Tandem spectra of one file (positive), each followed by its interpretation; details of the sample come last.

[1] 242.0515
225.025 999 C7H5N4O5+ (loss of NH3)
196.046 217 C6H6N5O3+ (loss of CH2O2)
153.004 101 C4HN4O3+ (loss of C3H7NO2)
Annotation: Ion C7H8N5O5+; neutral C7H7N5O5, RDBE 7; structure open. It comes off at 3.8 min.

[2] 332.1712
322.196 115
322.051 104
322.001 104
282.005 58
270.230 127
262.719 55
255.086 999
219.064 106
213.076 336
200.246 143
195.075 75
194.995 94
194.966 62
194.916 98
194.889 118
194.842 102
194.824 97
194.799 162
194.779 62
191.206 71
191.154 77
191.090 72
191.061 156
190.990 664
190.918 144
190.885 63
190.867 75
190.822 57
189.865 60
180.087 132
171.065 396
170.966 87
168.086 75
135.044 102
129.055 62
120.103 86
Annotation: No annotation. It comes off at 3.3 min.

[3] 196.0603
121.028 999 C7H5O2+ (loss of C2H5NO2)
120.105 43
Annotation: Composition C9H10NO4+; not identified further. Confidence 1.00. It comes off at 3.2 min.

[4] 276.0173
270.240 64
258.006 349 C9H8NO6S+ (loss of H2O)
230.011 54 C8H8NO5S+ (loss of CH2O2)
200.985 242 C7H5O5S+ (loss of C2H5NO2)
200.242 123
196.060 999 C9H10NO4+ (loss of SO3)
195.063 63
194.984 97
194.906 101
194.869 77
194.842 100
194.805 52
194.793 77
194.776 68
178.049 49 C9H8NO3+ (loss of H2O4S)
168.092 61
143.026 48
121.028 282 C7H5O2+ (loss of C2H5NO5S)
75.996 40
70.103 87
70.097 43
70.095 41
70.086 48
Annotation: Composition C9H10NO7S+; not identified further. Confidence 0.93. It comes off at 2.5 min.
Possible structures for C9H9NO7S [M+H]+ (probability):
  4-Hydroxyhippuric acid sulfate, O=C(O)CNC(=O)c1cccc(OS(=O)(=O)O)c1 (47%)
  O=C(O)CNC(=O)c1ccccc1OS(=O)(=O)O (in silico) (5%)
  something else (48%)

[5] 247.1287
229.118 303 C10H17N2O4+ (loss of H2O)
201.123 999 C9H17N2O3+ (loss of CH2O2)
200.243 50
194.886 40
194.778 52
151.072 112
143.023 49
132.102 53 C6H14NO2+ (loss of C4H5NO3)
70.102 55
70.098 50
70.094 70
70.083 42
Annotation: C10H19N2O5+; most likely C10H18N2O5 as [M+H]+. No structure assigned. Confidence 0.92. It comes off at 3.8 min.

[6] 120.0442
110.966 57
109.102 51
96.119 48
92.049 999 C6H6N+ (loss of CO)
70.101 134
70.097 46
67.957 62
67.954 51
Annotation: C7H6NO+; most likely C7H5NO as [M+H]+. No structure assigned. Confidence 0.99. It comes off at 3.4 min.
Possible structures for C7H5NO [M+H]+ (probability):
  2-Hydroxybenzonitrile, N#Cc1ccccc1O (26%)
  Anthranil, c1ccc2nocc2c1 (8%)
  Benzisoxazole, c1ccc2oncc2c1 (5%)
  something else (61%)

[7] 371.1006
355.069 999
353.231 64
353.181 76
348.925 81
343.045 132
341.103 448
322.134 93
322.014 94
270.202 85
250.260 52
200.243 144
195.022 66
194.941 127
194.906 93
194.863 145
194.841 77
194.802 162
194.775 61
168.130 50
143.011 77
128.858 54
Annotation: Not annotated. It comes off at 2.8 min.

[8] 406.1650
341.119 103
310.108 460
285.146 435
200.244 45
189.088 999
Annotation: Unassigned. It comes off at 3.9 min.

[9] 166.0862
156.206 47
148.040 91
120.104 74
120.080 999 C8H10N+ (loss of CH2O2)
71.988 49
70.921 63
70.103 87
70.098 47
Annotation: C9H12NO2+; most likely C9H11NO2 as [M+H]+. No structure assigned. Confidence 0.99. It comes off at 2.3 min.
Possible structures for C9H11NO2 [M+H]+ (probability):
  Phenylalanine, NC(Cc1ccccc1)C(=O)O (45%)
  something else (55%)

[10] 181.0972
153.102 578 C8H13N2O+ (loss of CO)
153.054 244
149.023 742
143.027 68
125.071 999 C6H9N2O+ (loss of C3H4O)
70.104 45
70.065 44 C4H8N+ (loss of C5H5NO2)
Annotation: Composition C9H13N2O2+; not identified further. Confidence 0.99. It comes off at 2.0 min.

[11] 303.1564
285.146 84 C14H17N6O+ (loss of H2O)
276.145 77 C13H18N5O2+ (loss of HCN)
267.135 959 C14H15N6+ (loss of 2 H2O)
261.134 173 C13H17N4O2+ (loss of CH2N2)
255.135 743 C13H15N6+ (loss of CH4O2)
250.109 67 C14H12N5+ (loss of 2 H2O + NH3)
226.096 68 C13H12N3O+ (loss of CH7N3O)
221.103 73 C10H13N4O2+ (loss of C4H6N2)
191.104 999 C8H11N6+ (loss of C6H8O2)
174.077 65 C8H8N5+ (loss of C6H11NO2)
150.065 84
Annotation: C14H19N6O2+; most likely C14H18N6O2 as [M+H]+. No structure assigned. Confidence 0.90. It comes off at 2.3 min.
Possible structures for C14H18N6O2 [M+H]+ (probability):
  Nc1nc(NC2CC2)c2ncn(C=C3CC3(CO)CO)c2n1 (31%)
  C=CCNc1nc(N)nc2c1ncn2C=C1CC1(CO)CO (5%)
  something else (64%)

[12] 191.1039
174.077 633 C8H8N5+ (loss of NH3)
164.093 251 C7H10N5+ (loss of HCN)
163.072 52 C6H7N6+ (loss of C2H4)
150.064 999
149.082 125 C7H9N4+ (loss of CH2N2)
109.050 91 C4H5N4+ (loss of C4H6N2)
70.097 43
Annotation: C8H11N6+; most likely C8H10N6 as [M+H]+. No structure assigned. Confidence 0.98. It comes off at 3.3 min.

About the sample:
Sample origin: Homo sapiens
MS platform: LTQ Orbitrap
Sample metadata: method: positive ionization, DDA, LTQ Orbitrap; material: urine; time: 48 h; treatment: blueberry (Vaccinium corymbosum) supplement
Project: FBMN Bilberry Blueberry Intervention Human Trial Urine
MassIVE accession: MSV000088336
